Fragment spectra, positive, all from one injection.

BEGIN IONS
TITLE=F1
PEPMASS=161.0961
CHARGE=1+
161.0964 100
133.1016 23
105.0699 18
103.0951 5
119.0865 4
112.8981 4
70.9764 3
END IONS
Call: The ion is C11H13O+. Retention time: 619 s.
Peak formulas, by exact mass: 105.0699: C8H9+ (loss of C3H4O) | 119.0865: C9H11+ (loss of C2H2O) | 133.1016: C10H13+ (loss of CO) | 161.0964: C11H13O+ (precursor)

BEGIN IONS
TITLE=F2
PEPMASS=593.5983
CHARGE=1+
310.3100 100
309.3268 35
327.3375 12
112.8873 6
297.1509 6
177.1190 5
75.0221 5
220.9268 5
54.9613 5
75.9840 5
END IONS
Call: C38H77N2O2+; most likely C38H76N2O2 as [M+H]+. No structure assigned. Class: Fatty Acyls. Retention time: 672 s.
Peak formulas, by exact mass: 309.3268: C20H41N2+ | 310.3100: C20H40NO+ | 327.3375: C20H43N2O+
Candidates for C38H76N2O2 [M+H]+, with the chance of each: CCCCCCCCCCCCCCCCCC(=O)NCCNC(=O)CCCCCCCCCCCCCCCCC (0.56) | none of these (0.44)

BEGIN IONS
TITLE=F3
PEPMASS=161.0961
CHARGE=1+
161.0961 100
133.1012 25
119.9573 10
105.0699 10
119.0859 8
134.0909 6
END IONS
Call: The ion is C11H13O+. Retention time: 139 s.
Peak formulas, by exact mass: 105.0699: C8H9+ (loss of C3H4O) | 119.0859: C9H11+ (loss of C2H2O) | 133.1012: C10H13+ (loss of CO) | 161.0961: C11H13O+ (precursor)

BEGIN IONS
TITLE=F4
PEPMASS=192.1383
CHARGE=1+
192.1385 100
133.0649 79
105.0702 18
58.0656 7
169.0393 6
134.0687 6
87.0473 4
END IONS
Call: The ion is C12H18NO+. Retention time: 592 s.
Peak formulas, by exact mass: 58.0656: C3H8N+ | 105.0702: C8H9+ (loss of C4H9NO) | 133.0649: C9H9O+ (loss of C3H9N) | 192.1385: C12H18NO+ (precursor)

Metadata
Acquired on: Q Exactive
Study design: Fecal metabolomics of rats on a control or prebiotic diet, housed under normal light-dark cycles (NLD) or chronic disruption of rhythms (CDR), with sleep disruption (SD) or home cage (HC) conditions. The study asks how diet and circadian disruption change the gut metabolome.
Sample: run type: blank
Dataset: ONR Primary - Rat - fecal
